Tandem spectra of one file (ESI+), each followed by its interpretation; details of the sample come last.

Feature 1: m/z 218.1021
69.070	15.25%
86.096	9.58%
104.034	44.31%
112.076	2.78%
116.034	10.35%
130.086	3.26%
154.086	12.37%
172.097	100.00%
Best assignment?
Likely formula C9H15NO5 ([M+H]+, ion C9H16NO5+). Class: Carboxylic acids and derivatives. It comes off at 4.3 min.
Structure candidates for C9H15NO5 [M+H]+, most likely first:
- 2-[(2-carboxyacetyl)amino]-3-methylpentanoic acid, CCC(C)C(NC(=O)CC(=O)O)C(=O)O (in silico) 0.19
- other 0.81
Assigned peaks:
- 69.070 C5H9+
- 86.096 C5H12N+
- 104.034 C3H6NO3+
- 116.034 C4H6NO3+
- 154.086 C8H12NO2+
- 172.097 C8H14NO3+

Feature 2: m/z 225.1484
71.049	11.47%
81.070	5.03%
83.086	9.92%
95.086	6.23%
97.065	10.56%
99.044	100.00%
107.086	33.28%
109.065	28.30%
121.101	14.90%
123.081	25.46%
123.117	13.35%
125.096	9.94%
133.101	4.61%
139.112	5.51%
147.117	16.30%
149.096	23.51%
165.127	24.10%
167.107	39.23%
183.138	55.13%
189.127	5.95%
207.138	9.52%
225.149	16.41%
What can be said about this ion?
Composition C13H21O3+; not identified further. It comes off at 4.7 min.
Assigned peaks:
- 71.049 C4H7O+
- 81.070 C6H9+
- 83.086 C6H11+
- 95.086 C7H11+
- 97.065 C6H9O+
- 99.044 C5H7O2+
- 107.086 C8H11+
- 109.065 C7H9O+
- 121.101 C9H13+
- 123.081 C8H11O+
- 123.117 C9H15+
- 125.096 C8H13O+
- 133.101 C10H13+
- 139.112 C9H15O+
- 147.117 C11H15+
- 149.096 C10H13O+
- 165.127 C11H17O+
- 167.107 C10H15O2+
- 183.138 C11H19O2+
- 189.127 C13H17O+
- 207.138 C13H19O2+
- 225.149 C13H21O3+ precursor

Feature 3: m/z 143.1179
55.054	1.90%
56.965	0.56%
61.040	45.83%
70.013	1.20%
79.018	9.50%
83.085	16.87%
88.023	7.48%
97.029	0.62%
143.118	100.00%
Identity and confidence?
Likely formula C7H14N2O ([M+H]+, ion C7H15N2O+). It comes off at 4.7 min.
Structure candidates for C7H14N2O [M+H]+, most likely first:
- cyclohexylurea, NC(=O)NC1CCCCC1 0.35
- N-cyclohexyl-N-methylnitrous amide, CN(N=O)C1CCCCC1 0.04
- other 0.61
Assigned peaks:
- 55.054 C4H7+
- 83.085 C6H11+
- 143.118 C7H15N2O+ precursor

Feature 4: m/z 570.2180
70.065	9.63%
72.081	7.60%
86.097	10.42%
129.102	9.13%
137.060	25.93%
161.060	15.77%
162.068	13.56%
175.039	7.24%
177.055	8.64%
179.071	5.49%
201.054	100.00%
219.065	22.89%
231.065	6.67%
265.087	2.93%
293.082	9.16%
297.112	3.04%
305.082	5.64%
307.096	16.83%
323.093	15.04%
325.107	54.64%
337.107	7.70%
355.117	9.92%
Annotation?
Likely formula C26H32O13 ([M+NH4]+, ion C26H36NO13+). It comes off at 4.4 min.
Structure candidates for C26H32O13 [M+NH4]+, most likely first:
- COc1cc(C=CC(=O)O)ccc1OC(CO)C(O)c1ccc(OC2OC(CO)C(O)C(O)C2O)c(OC)c1 0.08
- COc1cc(C(OC2OC(CO)C(O)C(O)C2O)C(CO)Oc2ccc(C=CC(=O)O)cc2OC)ccc1O (in silico) 0.05
- other 0.87
Assigned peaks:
- 137.060 C8H9O2+
- 161.060 C10H9O2+
- 162.068 C10H10O2+•
- 175.039 C10H7O3+
- 177.055 C10H9O3+
- 179.071 C10H11O3+
- 201.054 C12H9O3+
- 219.065 C12H11O4+
- 231.065 C13H11O4+
- 305.082 C19H13O4+
- 307.096 C19H15O4+

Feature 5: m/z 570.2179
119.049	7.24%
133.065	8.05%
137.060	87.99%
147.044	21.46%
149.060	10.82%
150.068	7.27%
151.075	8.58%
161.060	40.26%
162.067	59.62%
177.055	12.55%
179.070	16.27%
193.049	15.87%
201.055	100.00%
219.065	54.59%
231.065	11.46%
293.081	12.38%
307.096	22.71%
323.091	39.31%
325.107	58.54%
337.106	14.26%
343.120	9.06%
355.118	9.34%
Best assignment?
Likely formula C26H32O13 ([M+NH4]+, ion C26H36NO13+). It comes off at 4.4 min.
Structure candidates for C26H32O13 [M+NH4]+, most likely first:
- COc1cc(C=CC(=O)O)ccc1OC(CO)C(O)c1ccc(OC2OC(CO)C(O)C(O)C2O)c(OC)c1 0.08
- COc1cc(C(OC2OC(CO)C(O)C(O)C2O)C(CO)Oc2ccc(C=CC(=O)O)cc2OC)ccc1O (in silico) 0.05
- other 0.87
Assigned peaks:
- 119.049 C8H7O+
- 133.065 C9H9O+
- 137.060 C8H9O2+
- 147.044 C9H7O2+
- 149.060 C9H9O2+
- 151.075 C9H11O2+
- 161.060 C10H9O2+
- 162.067 C10H10O2+•
- 177.055 C10H9O3+
- 179.070 C10H11O3+
- 193.049 C10H9O4+
- 201.055 C12H9O3+
- 219.065 C12H11O4+
- 231.065 C13H11O4+
- 293.081 C18H13O4+
- 307.096 C19H15O4+

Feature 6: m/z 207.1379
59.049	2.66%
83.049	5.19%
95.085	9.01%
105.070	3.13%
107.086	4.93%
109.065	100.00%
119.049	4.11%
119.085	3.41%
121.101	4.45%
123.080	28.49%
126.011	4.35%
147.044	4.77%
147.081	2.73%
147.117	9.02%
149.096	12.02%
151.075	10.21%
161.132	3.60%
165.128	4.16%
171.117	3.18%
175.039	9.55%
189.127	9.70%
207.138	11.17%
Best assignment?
Composition C13H19O2+; not identified further. It comes off at 4.6 min.
Assigned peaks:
- 83.049 C5H7O+
- 95.085 C7H11+
- 107.086 C8H11+
- 109.065 C7H9O+
- 119.049 C8H7O+
- 121.101 C9H13+
- 123.080 C8H11O+
- 147.117 C11H15+
- 149.096 C10H13O+
- 151.075 C9H11O2+
- 165.128 C11H17O+
- 189.127 C13H17O+
- 207.138 C13H19O2+ precursor

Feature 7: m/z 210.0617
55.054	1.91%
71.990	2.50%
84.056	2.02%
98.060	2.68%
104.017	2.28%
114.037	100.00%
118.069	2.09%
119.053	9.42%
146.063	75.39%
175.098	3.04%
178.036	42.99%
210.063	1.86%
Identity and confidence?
Likely formula C7H15NO2S2 ([M+H]+, ion C7H16NO2S2+). It comes off at 4.4 min.
Assigned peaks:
- 114.037 C5H8NS+
- 119.053 C5H11OS+
- 146.063 C6H12NOS+
- 178.036 C6H12NOS2+
- 210.063 C7H16NO2S2+ precursor

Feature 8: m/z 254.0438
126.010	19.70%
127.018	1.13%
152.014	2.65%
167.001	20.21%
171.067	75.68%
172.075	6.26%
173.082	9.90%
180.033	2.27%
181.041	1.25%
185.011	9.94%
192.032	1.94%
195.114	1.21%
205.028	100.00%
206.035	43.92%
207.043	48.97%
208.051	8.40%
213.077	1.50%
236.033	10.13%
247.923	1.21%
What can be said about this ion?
[M+H]+, C9H8ClN5O2, O=[N+]([O-])Nc1nccn1Cc1ccc(Cl)nc1, Imidacloprid-olefin [level 2]. It comes off at 4.6 min.
Assigned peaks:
- 126.010 C6H5ClN+ (piece *Cc1ccc(Cl)nc1)
- 171.067 C9H7N4+
- 173.082 C9H9N4+
- 180.033 C8H7ClN3+
- 236.033 C9H7ClN5O+

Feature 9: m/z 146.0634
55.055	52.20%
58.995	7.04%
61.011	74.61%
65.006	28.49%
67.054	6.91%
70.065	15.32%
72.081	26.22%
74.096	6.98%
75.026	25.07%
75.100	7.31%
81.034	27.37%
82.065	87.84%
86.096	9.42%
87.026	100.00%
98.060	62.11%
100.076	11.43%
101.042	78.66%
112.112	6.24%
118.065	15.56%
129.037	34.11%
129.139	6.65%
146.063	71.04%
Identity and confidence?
Composition C6H12NOS+; not identified further. Class: Sulfoxides. It comes off at 4.6 min.
Assigned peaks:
- 55.055 C4H7+
- 58.995 C2H3S+
- 61.011 C2H5S+
- 65.006 CH5OS+
- 67.054 C5H7+
- 70.065 C4H8N+
- 72.081 C4H10N+
- 74.096 C4H12N+
- 75.026 C3H7S+
- 81.034 C5H5O+
- 82.065 C5H8N+
- 86.096 C5H12N+
- 87.026 C4H7S+
- 98.060 C5H8NO+
- 100.076 C5H10NO+
- 101.042 C5H9S+
- 129.037 C6H9OS+
- 146.063 C6H12NOS+ precursor

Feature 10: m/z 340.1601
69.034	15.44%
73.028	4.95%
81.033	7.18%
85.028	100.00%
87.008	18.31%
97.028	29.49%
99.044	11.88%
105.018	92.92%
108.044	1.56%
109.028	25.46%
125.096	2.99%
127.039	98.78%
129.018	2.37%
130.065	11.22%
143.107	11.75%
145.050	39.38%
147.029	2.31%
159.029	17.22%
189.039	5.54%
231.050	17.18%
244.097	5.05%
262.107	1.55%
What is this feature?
Likely formula C13H22O9 ([M+NH4]+, ion C13H26NO9+). It comes off at 4.5 min.
Structure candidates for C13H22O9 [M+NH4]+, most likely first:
- CCCCOC1OC(COC(=O)CC(=O)O)C(O)C(O)C1O (in silico) 0.11
- CC(C)COC1OC(COC(=O)CC(=O)O)C(O)C(O)C1O (in silico) 0.03
- other 0.86
Assigned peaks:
- 69.034 C4H5O+
- 73.028 C3H5O2+
- 81.033 C5H5O+
- 85.028 C4H5O2+
- 87.008 C3H3O3+
- 97.028 C5H5O2+
- 99.044 C5H7O2+
- 105.018 C3H5O4+
- 109.028 C6H5O2+
- 127.039 C6H7O3+
- 143.107 C8H15O2+
- 145.050 C6H9O4+
- 159.029 C6H7O5+

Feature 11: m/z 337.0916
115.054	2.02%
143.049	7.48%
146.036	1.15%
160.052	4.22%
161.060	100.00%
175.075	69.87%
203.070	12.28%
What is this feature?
Composition C16H17O8+; not identified further. It comes off at 4.7 min.
Assigned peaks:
- 143.049 C10H7O+
- 161.060 C10H9O2+
- 175.075 C11H11O2+
- 203.070 C12H11O3+

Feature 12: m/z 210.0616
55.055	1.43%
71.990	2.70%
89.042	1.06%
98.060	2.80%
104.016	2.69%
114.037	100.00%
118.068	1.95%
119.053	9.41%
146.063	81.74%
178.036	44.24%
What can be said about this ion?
Likely formula C7H15NO2S2 ([M+H]+, ion C7H16NO2S2+). It comes off at 4.4 min.
Assigned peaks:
- 114.037 C5H8NS+
- 119.053 C5H11OS+
- 146.063 C6H12NOS+
- 178.036 C6H12NOS2+

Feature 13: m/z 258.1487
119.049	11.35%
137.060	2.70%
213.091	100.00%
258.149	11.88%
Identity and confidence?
Composition C16H20NO2+; not identified further. Class: Benzene and substituted derivatives. It comes off at 4.7 min.
Assigned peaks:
- 119.049 C8H7O+
- 213.091 C14H13O2+
- 258.149 C16H20NO2+ precursor

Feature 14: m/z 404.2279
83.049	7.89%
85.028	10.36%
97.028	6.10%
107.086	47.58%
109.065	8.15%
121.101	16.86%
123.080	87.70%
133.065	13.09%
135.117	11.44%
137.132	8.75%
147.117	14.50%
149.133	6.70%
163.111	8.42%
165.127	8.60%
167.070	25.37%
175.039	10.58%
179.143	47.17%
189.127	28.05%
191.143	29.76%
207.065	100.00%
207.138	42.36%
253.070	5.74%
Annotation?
Likely formula C19H30O8 ([M+NH4]+, ion C19H34NO8+). It comes off at 4.5 min.
Assigned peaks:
- 83.049 C5H7O+
- 85.028 C4H5O2+
- 97.028 C5H5O2+
- 107.086 C8H11+
- 109.065 C7H9O+
- 121.101 C9H13+
- 123.080 C8H11O+
- 133.065 C9H9O+
- 135.117 C10H15+
- 137.132 C10H17+
- 147.117 C11H15+
- 149.133 C11H17+
- 163.111 C11H15O+
- 165.127 C11H17O+
- 167.070 C9H11O3+
- 175.039 C10H7O3+
- 179.143 C12H19O+
- 189.127 C13H17O+
- 191.143 C13H19O+
- 207.065 C11H11O4+
- 207.138 C13H19O2+

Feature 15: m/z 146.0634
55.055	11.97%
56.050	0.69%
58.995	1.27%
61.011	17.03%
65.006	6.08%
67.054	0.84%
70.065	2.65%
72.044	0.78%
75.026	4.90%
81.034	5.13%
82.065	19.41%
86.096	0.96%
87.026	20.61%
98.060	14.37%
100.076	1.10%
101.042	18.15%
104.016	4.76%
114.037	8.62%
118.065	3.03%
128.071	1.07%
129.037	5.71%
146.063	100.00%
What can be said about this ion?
Composition C6H12NOS+; not identified further. Class: Sulfoxides. It comes off at 4.4 min.
Assigned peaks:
- 55.055 C4H7+
- 58.995 C2H3S+
- 61.011 C2H5S+
- 65.006 CH5OS+
- 67.054 C5H7+
- 70.065 C4H8N+
- 75.026 C3H7S+
- 81.034 C5H5O+
- 82.065 C5H8N+
- 86.096 C5H12N+
- 87.026 C4H7S+
- 98.060 C5H8NO+
- 100.076 C5H10NO+
- 101.042 C5H9S+
- 104.016 C3H6NOS+
- 114.037 C5H8NS+
- 129.037 C6H9OS+
- 146.063 C6H12NOS+ precursor

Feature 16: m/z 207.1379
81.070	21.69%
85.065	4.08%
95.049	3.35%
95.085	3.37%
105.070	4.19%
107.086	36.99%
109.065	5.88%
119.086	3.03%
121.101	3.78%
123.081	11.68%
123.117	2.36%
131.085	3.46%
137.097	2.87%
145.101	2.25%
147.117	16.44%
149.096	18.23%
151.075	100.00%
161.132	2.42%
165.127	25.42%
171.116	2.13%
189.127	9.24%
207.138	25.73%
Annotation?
Composition C13H19O2+; not identified further. It comes off at 4.7 min.
Assigned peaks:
- 81.070 C6H9+
- 85.065 C5H9O+
- 105.070 C8H9+
- 107.086 C8H11+
- 109.065 C7H9O+
- 123.081 C8H11O+
- 147.117 C11H15+
- 149.096 C10H13O+
- 151.075 C9H11O2+
- 165.127 C11H17O+
- 189.127 C13H17O+
- 207.138 C13H19O2+ precursor

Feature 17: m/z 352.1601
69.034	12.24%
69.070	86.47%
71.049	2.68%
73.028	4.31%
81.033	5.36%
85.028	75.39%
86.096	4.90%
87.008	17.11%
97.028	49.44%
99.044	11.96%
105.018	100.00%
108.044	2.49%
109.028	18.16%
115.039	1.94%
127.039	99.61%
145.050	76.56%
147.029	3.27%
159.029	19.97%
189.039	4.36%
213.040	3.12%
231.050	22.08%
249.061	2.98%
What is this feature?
Likely formula C14H22O9 ([M+NH4]+, ion C14H26NO9+). It comes off at 4.6 min.
Structure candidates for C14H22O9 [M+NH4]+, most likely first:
- CC(C)=CCOC1OC(COC(=O)CC(=O)O)C(O)C(O)C1O (in silico) 0.10
- C=CC(C)(C)OC1OC(COC(=O)CC(=O)O)C(O)C(O)C1O (in silico) 0.04
- other 0.86
Assigned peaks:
- 69.034 C4H5O+
- 69.070 C5H9+
- 73.028 C3H5O2+
- 81.033 C5H5O+
- 85.028 C4H5O2+
- 87.008 C3H3O3+
- 97.028 C5H5O2+
- 99.044 C5H7O2+
- 105.018 C3H5O4+
- 109.028 C6H5O2+
- 127.039 C6H7O3+
- 145.050 C6H9O4+
- 159.029 C6H7O5+
- 189.039 C7H9O6+

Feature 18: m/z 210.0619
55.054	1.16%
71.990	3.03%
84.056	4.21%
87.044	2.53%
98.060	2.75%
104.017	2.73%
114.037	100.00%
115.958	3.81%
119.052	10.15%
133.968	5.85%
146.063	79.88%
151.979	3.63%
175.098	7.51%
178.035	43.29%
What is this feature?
Likely formula C7H15NO2S2 ([M+H]+, ion C7H16NO2S2+). It comes off at 4.5 min.
Assigned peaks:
- 114.037 C5H8NS+
- 119.052 C5H11OS+
- 146.063 C6H12NOS+
- 178.035 C6H12NOS2+

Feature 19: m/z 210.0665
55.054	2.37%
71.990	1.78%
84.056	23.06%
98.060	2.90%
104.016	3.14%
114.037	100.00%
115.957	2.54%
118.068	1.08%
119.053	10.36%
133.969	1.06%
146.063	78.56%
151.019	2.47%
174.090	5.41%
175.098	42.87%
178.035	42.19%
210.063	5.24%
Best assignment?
No confident match or formula. It comes off at 4.4 min.

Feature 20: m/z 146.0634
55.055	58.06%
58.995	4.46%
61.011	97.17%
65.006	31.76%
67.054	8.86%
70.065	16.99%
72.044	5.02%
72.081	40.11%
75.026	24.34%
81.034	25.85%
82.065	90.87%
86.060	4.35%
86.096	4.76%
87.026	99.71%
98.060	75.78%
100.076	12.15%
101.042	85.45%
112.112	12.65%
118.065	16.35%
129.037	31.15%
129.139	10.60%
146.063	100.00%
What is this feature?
Composition C6H12NOS+; not identified further. Class: Sulfoxides. It comes off at 4.5 min.
Assigned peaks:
- 55.055 C4H7+
- 58.995 C2H3S+
- 61.011 C2H5S+
- 65.006 CH5OS+
- 67.054 C5H7+
- 70.065 C4H8N+
- 72.044 C3H6NO+
- 72.081 C4H10N+
- 75.026 C3H7S+
- 81.034 C5H5O+
- 82.065 C5H8N+
- 86.060 C4H8NO+
- 86.096 C5H12N+
- 87.026 C4H7S+
- 98.060 C5H8NO+
- 100.076 C5H10NO+
- 101.042 C5H9S+
- 129.037 C6H9OS+
- 146.063 C6H12NOS+ precursor

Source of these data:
Organism or sample type: Arabidopsis thaliana
Acquired on: Q Exactive
Genotype: tt4-2 mutant expressing kava SPS1
Study: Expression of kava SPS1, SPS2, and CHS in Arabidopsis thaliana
